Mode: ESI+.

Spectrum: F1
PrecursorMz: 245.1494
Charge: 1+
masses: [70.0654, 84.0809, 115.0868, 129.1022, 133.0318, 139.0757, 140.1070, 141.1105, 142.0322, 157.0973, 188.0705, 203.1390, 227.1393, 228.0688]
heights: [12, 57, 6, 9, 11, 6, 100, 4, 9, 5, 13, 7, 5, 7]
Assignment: C11H21N2O4+; most likely C11H20N2O4 as [M+H]+. No structure assigned. Class: Carboxylic acids and derivatives. Confidence 0.94. Elutes at 0.9 min.
Annotated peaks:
227.1393 = C11H19N2O3+ (loss of H2O)
203.1390 = C9H19N2O3+ (loss of C2H2O)
157.0973 = C7H13N2O2+ (loss of C4H8O2)
140.1070 = C8H14NO+
139.0757 = C8H11O2+
129.1022 = C6H13N2O+
115.0868 = C5H11N2O+
84.0809 = C5H10N+
70.0654 = C4H8N+
Possible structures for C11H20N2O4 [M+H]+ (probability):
2-acetamido-6-(propanoylamino)hexanoic acid, CCC(=O)NCCCCC(NC(C)=O)C(=O)O (in silico) (22%)
none of these (78%)

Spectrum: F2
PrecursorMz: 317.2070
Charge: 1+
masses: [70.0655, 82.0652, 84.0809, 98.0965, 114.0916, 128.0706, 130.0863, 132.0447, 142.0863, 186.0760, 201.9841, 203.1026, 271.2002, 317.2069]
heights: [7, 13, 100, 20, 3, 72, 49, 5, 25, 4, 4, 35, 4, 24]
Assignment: C15H29N2O5+; most likely C15H28N2O5 as [M+H]+. No structure assigned. Class: Carboxylic acids and derivatives. Confidence 0.88. Elutes at 1.2 min.
Annotated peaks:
317.2069 = precursor
203.1026 = C8H15N2O4+
186.0760 = C8H12NO4+
142.0863 = C7H12NO2+
132.0447 = C8H6NO+
130.0863 = C6H12NO2+
128.0706 = C6H10NO2+
98.0965 = C6H12N+
84.0809 = C5H10N+
82.0652 = C5H8N+
70.0655 = C4H8N+

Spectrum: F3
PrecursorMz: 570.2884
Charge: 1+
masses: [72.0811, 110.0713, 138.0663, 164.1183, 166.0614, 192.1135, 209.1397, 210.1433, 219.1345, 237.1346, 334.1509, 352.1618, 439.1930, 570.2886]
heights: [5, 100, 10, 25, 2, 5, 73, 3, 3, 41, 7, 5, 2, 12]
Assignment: C24H40N7O9+; most likely C24H39N7O9 as [M+H]+. No structure assigned. Class: Polypeptides. Confidence 0.99. Elutes at 1.0 min.
Annotated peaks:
570.2886 = precursor
237.1346 = C11H17N4O2+
209.1397 = C10H17N4O+
192.1135 = C10H14N3O+
164.1183 = C9H14N3+
138.0663 = C6H8N3O+
110.0713 = C5H8N3+
72.0811 = C4H10N+

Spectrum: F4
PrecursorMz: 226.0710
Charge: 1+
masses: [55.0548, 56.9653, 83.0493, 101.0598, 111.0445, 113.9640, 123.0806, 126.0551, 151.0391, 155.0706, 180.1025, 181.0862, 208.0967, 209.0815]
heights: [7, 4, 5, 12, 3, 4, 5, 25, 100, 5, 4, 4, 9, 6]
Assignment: C10H12NO5+; most likely C10H11NO5 as [M+H]+. No structure assigned. Class: Carboxylic acids and derivatives. Confidence 0.94. Elutes at 1.0 min.
Annotated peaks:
155.0706 = C8H11O3+ (loss of C2HNO2)
151.0391 = C8H7O3+ (loss of C2H5NO2)
126.0551 = C6H8NO2+
123.0806 = C8H11O+
101.0598 = C5H9O2+
83.0493 = C5H7O+
55.0548 = C4H7+
Possible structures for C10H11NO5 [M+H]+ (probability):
3-Methoxy-4-hydroxyhippuric acid, COc1cc(C(=O)NCC(=O)O)ccc1O (19%)
none of these (81%)

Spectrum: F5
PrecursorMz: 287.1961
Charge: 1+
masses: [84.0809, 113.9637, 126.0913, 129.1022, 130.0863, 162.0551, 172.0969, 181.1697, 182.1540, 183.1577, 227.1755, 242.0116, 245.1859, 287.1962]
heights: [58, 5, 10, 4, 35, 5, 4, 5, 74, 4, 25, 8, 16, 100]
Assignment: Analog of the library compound (CCCNCCCCC(NC(C)=O)C(=O)O); mass difference +56.0262, +C3H4O. So [M+H]+ of C14H26N2O4. Treat the relationship as a lead only. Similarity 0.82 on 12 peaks. Elutes at 1.1 min.
Annotated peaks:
287.1962 = precursor
245.1859 = C12H25N2O3+ (loss of C2H2O)
227.1755 = C12H23N2O2+ (loss of C2H4O2)
182.1540 = C11H20NO+
172.0969 = C8H14NO3+
130.0863 = C6H12NO2+
126.0913 = C7H12NO+
84.0809 = C5H10N+

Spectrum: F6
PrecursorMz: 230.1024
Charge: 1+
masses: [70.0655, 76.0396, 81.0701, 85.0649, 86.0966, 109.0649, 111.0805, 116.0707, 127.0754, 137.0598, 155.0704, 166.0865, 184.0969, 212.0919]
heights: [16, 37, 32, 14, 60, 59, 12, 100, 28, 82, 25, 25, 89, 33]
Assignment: C10H16NO5+; most likely C10H15NO5 as [M+H]+. No structure assigned. Class: Carboxylic acids and derivatives. Confidence 0.93. Elutes at 1.1 min.
Annotated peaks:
212.0919 = C10H14NO4+ (loss of H2O)
184.0969 = C9H14NO3+ (loss of CH2O2)
166.0865 = C9H12NO2+ (loss of CH2O2 + H2O)
155.0704 = C8H11O3+ (loss of C2H5NO2)
137.0598 = C8H9O2+ (loss of C2H7NO3)
127.0754 = C7H11O2+
116.0707 = C5H10NO2+
111.0805 = C7H11O+
109.0649 = C7H9O+
86.0966 = C5H12N+
85.0649 = C5H9O+
81.0701 = C6H9+
76.0396 = C2H6NO2+
70.0655 = C4H8N+

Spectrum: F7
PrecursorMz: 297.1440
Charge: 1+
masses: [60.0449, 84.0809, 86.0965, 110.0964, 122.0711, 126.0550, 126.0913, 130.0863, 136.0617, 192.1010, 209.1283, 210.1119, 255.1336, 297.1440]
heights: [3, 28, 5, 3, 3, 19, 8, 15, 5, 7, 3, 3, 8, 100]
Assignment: C14H21N2O5+; most likely C14H20N2O5 as [M+H]+. No structure assigned. Class: Carboxylic acids and derivatives. Confidence 0.88. Elutes at 0.9 min.
Annotated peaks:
297.1440 = precursor
255.1336 = C12H19N2O4+ (loss of C2H2O)
210.1119 = C11H16NO3+ (loss of C3H5NO2)
209.1283 = C11H17N2O2+ (loss of C3H4O3)
130.0863 = C6H12NO2+
126.0913 = C7H12NO+
126.0550 = C6H8NO2+
110.0964 = C7H12N+
86.0965 = C5H12N+
84.0809 = C5H10N+
60.0449 = C2H6NO+
Possible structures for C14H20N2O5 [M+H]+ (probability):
CC(=O)NC(CCCCn1cc(O)c(=O)cc1C)C(=O)O (in silico) (11%)
CC(=O)NC(CCCCn1ccc(=O)c(O)c1C)C(=O)O (in silico) (7%)
none of these (82%)

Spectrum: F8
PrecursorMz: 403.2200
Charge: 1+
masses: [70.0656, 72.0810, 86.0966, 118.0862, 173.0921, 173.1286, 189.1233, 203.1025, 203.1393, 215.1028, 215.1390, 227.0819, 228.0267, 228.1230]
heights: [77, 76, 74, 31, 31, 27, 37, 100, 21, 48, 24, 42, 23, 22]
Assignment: C17H31N4O7+; most likely C17H30N4O7 as [M+H]+. No structure assigned. Confidence 0.95. Elutes at 0.9 min.
Annotated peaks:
228.1230 = C11H18NO4+
228.0267 = C9H8O7+•
215.1390 = C10H19N2O3+
215.1028 = C9H15N2O4+
203.1393 = C9H19N2O3+
203.1025 = C8H15N2O4+
189.1233 = C8H17N2O3+
173.1286 = C8H17N2O2+
173.0921 = C7H13N2O3+
118.0862 = C5H12NO2+
86.0966 = C5H12N+
72.0810 = C4H10N+
70.0656 = C4H8N+

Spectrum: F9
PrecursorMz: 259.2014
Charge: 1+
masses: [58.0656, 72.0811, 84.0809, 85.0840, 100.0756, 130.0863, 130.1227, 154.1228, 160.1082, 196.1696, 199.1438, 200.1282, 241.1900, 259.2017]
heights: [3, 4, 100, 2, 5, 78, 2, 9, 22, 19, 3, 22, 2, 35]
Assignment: C13H27N2O3+; most likely C13H26N2O3 as [M+H]+. No structure assigned. Class: Carboxylic acids and derivatives. Confidence 0.70. Elutes at 0.9 min.
Annotated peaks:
259.2017 = precursor
200.1282 = C10H18NO3+ (loss of C3H9N)
196.1696 = C12H22NO+ (loss of CH5NO2)
154.1228 = C9H16NO+
130.0863 = C6H12NO2+
100.0756 = C5H10NO+
84.0809 = C5H10N+

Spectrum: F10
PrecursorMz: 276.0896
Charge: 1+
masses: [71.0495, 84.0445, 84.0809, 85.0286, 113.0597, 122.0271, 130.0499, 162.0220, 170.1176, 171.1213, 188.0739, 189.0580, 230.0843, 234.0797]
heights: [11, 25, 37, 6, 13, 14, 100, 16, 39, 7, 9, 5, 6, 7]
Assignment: C11H18NO5S+; most likely C11H17NO5S as [M+H]+. No structure assigned. Class: Carboxylic acids and derivatives. Confidence 0.96. Elutes at 0.9 min.
Annotated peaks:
234.0797 = C9H16NO4S+ (loss of C2H2O)
230.0843 = C10H16NO3S+ (loss of CH2O2)
189.0580 = C8H13O3S+ (loss of C3H5NO2)
188.0739 = C8H14NO2S+ (loss of C3H4O3)
170.1176 = C9H16NO2+
162.0220 = C5H8NO3S+
130.0499 = C5H8NO3+
122.0271 = C3H8NO2S+
113.0597 = C6H9O2+
85.0286 = C4H5O2+
84.0809 = C5H10N+
84.0445 = C4H6NO+
71.0495 = C4H7O+

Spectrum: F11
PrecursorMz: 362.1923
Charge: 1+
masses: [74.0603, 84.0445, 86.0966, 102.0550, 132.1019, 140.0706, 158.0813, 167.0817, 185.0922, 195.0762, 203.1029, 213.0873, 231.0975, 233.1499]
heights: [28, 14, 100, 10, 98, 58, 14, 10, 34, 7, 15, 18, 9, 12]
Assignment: C15H28N3O7+; most likely C15H27N3O7 as [M+H]+. No structure assigned. Confidence 0.98. Elutes at 1.1 min.
Annotated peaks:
233.1499 = C10H21N2O4+
231.0975 = C9H15N2O5+
213.0873 = C9H13N2O4+
203.1029 = C8H15N2O4+
195.0762 = C9H11N2O3+
185.0922 = C8H13N2O3+
167.0817 = C8H11N2O2+
158.0813 = C7H12NO3+
140.0706 = C7H10NO2+
132.1019 = C6H14NO2+
102.0550 = C4H8NO2+
86.0966 = C5H12N+
84.0445 = C4H6NO+
74.0603 = C3H8NO+
Possible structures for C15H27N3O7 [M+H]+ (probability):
Glu-Thr-Leu, CC(C)CC(NC(=O)C(NC(=O)C(N)CCC(=O)O)C(C)O)C(=O)O (7%)
Glu-Thr-Ile, CCC(C)C(NC(=O)C(NC(=O)C(N)CCC(=O)O)C(C)O)C(=O)O (4%)
none of these (89%)

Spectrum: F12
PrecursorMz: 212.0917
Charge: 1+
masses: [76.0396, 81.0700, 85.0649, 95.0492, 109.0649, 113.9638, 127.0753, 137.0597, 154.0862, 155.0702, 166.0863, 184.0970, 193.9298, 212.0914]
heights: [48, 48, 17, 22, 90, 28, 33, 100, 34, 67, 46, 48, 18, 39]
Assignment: The ion is C10H14NO4+. Class: Carboxylic acids and derivatives. Confidence 0.99. Elutes at 1.1 min.
Annotated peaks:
212.0914 = precursor
184.0970 = C9H14NO3+ (loss of CO)
166.0863 = C9H12NO2+ (loss of CH2O2)
155.0702 = C8H11O3+ (loss of C2H3NO)
154.0862 = C8H12NO2+ (loss of C2H2O2)
137.0597 = C8H9O2+ (loss of C2H5NO2)
127.0753 = C7H11O2+ (loss of C3H3NO2)
109.0649 = C7H9O+
95.0492 = C6H7O+
85.0649 = C5H9O+
81.0700 = C6H9+
76.0396 = C2H6NO2+

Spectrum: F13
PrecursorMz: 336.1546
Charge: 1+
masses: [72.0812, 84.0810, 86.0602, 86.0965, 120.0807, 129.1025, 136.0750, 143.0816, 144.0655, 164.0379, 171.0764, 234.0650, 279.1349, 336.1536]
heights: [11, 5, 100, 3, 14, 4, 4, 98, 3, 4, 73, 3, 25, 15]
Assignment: C16H22N3O5+; most likely C16H21N3O5 as [M+H]+. No structure assigned. Class: Carboxylic acids and derivatives. Confidence 0.94. Elutes at 1.1 min.
Annotated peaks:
336.1536 = precursor
279.1349 = C14H19N2O4+ (loss of C2H3NO)
171.0764 = C7H11N2O3+
143.0816 = C6H11N2O2+
129.1025 = C6H13N2O+
120.0807 = C8H10N+
86.0602 = C4H8NO+
84.0810 = C5H10N+
72.0812 = C4H10N+
Possible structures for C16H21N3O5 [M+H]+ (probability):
O=C(CNC(=O)C1CC(O)CN1)NC(Cc1ccccc1)C(=O)O (in silico) (22%)
none of these (78%)

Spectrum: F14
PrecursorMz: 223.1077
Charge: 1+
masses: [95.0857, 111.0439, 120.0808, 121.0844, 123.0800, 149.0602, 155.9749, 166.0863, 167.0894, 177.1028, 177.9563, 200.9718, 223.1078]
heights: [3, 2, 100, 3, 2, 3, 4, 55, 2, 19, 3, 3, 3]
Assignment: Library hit: Glycyl-L-phenylalanine; C11H14N2O3; [M+H]+; OC(=O)C(Cc1ccccc1)NC(=O)CN. Compound class: Carboxylic acids and derivatives. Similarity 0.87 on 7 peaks. Elutes at 0.9 min.
Annotated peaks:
223.1078 = precursor
177.1028 = C10H13N2O+ (loss of CH2O2)
166.0863 = C9H12NO2+ (*NC(Cc1ccccc1)C(=O)O)
149.0602 = C9H9O2+ (*C(Cc1ccccc1)C(=O)O)
120.0808 = C8H10N+ phenylalanine immonium

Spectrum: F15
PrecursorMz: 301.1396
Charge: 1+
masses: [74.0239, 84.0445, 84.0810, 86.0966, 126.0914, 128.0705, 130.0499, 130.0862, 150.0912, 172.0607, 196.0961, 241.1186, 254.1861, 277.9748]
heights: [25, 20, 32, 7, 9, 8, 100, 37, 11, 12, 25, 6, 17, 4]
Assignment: C13H21N2O6+; most likely C13H20N2O6 as [M+H]+. No structure assigned. Class: Carboxylic acids and derivatives. Confidence 0.71. Elutes at 1.1 min.
Annotated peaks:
241.1186 = C11H17N2O4+ (loss of C2H4O2)
196.0961 = C10H14NO3+
172.0607 = C7H10NO4+
150.0912 = C9H12NO+
130.0862 = C6H12NO2+
130.0499 = C5H8NO3+
128.0705 = C6H10NO2+
126.0914 = C7H12NO+
86.0966 = C5H12N+
84.0810 = C5H10N+
84.0445 = C4H6NO+
74.0239 = C2H4NO2+

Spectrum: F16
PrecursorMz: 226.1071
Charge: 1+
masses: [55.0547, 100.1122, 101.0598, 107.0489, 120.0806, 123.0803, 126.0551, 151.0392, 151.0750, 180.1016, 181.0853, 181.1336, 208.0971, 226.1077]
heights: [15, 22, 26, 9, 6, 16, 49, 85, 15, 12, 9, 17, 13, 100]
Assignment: C11H16NO4+; most likely C11H15NO4 as [M+H]+. No structure assigned. Confidence 0.91. Elutes at 1.1 min.
Annotated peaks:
226.1077 = precursor
208.0971 = C11H14NO3+ (loss of H2O)
181.0853 = C10H13O3+ (loss of CH3NO)
180.1016 = C10H14NO2+ (loss of CH2O2)
151.0750 = C9H11O2+ (loss of C2H5NO2)
151.0392 = C8H7O3+ (loss of C3H9NO)
126.0551 = C6H8NO2+
123.0803 = C8H11O+
120.0806 = C8H10N+
107.0489 = C7H7O+
101.0598 = C5H9O2+
55.0547 = C4H7+

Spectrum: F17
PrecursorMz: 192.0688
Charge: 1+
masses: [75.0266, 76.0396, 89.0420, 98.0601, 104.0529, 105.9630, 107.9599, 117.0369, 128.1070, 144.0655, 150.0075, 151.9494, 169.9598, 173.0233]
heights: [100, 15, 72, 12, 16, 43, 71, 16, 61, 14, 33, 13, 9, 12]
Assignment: C7H14NO3S+; most likely C7H13NO3S as [M+H]+. No structure assigned. Class: Carboxylic acids and derivatives. Confidence 0.93. Elutes at 1.0 min.
Annotated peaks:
144.0655 = C6H10NO3+ (loss of CH4S)
128.1070 = C7H14NO+ (loss of O2S)
117.0369 = C5H9OS+ (loss of C2H5NO2)
104.0529 = C4H10NS+ (loss of C3H4O3)
98.0601 = C5H8NO+ (loss of C2H6O2S)
89.0420 = C4H9S+
76.0396 = C2H6NO2+
75.0266 = C3H7S+

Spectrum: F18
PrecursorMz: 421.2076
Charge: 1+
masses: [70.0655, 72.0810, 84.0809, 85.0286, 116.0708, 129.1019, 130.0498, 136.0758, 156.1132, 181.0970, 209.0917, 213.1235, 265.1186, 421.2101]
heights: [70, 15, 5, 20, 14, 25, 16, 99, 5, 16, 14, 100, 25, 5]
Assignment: C20H29N4O6+; most likely C20H28N4O6 as [M+H]+. No structure assigned. Confidence 0.97. Elutes at 0.9 min.
Annotated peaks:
421.2101 = precursor
265.1186 = C13H17N2O4+
213.1235 = C10H17N2O3+
209.0917 = C10H13N2O3+
181.0970 = C9H13N2O2+
156.1132 = C7H14N3O+
136.0758 = C8H10NO+
130.0498 = C5H8NO3+
129.1019 = C6H13N2O+
116.0708 = C5H10NO2+
85.0286 = C4H5O2+
84.0809 = C5H10N+
72.0810 = C4H10N+
70.0655 = C4H8N+

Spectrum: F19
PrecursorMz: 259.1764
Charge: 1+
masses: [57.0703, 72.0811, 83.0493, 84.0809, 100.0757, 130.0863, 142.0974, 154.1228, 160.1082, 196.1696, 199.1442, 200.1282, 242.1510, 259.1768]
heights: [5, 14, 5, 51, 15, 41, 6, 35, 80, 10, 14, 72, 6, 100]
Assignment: C11H23N4O3+; most likely C11H22N4O3 as [M+H]+. No structure assigned. Class: Carboxylic acids and derivatives. Confidence 0.97. Elutes at 1.0 min.
Annotated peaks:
259.1768 = precursor
242.1510 = C11H20N3O3+ (loss of NH3)
200.1282 = C10H18NO3+ (loss of CH5N3)
199.1442 = C10H19N2O2+ (loss of CH4N2O)
160.1082 = C6H14N3O2+ (loss of C5H9NO)
154.1228 = C9H16NO+
142.0974 = C6H12N3O+
130.0863 = C6H12NO2+
100.0757 = C5H10NO+
84.0809 = C5H10N+
83.0493 = C5H7O+
72.0811 = C4H10N+
57.0703 = C4H9+
Possible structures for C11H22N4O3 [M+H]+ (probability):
CC(C)C(NC(=O)CCCCNC(=N)N)C(=O)O (in silico) (19%)
none of these (81%)

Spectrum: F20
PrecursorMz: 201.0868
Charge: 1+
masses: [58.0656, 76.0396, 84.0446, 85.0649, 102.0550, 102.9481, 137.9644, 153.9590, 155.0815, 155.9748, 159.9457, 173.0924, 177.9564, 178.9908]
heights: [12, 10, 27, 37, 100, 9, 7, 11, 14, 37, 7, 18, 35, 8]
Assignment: The ion is C8H13N2O4+. Class: Carboxylic acids and derivatives. Confidence 0.99. Elutes at 1.1 min.
Annotated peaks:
173.0924 = C7H13N2O3+ (loss of CO)
155.0815 = C7H11N2O2+ (loss of CH2O2)
102.0550 = C4H8NO2+ (loss of C4H5NO2)
85.0649 = C5H9O+
84.0446 = C4H6NO+
76.0396 = C2H6NO2+
58.0656 = C3H8N+

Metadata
Species: Mus musculus
MS platform: Q Exactive
Study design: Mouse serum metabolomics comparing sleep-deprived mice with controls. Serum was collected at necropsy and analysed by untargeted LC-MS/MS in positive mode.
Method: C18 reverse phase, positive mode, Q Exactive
Strain: C57BL/6N
Extract: methanol-water (4:1)
Treatment: sleep deprivation
Material: serum
Project: ONR Primary - plasma
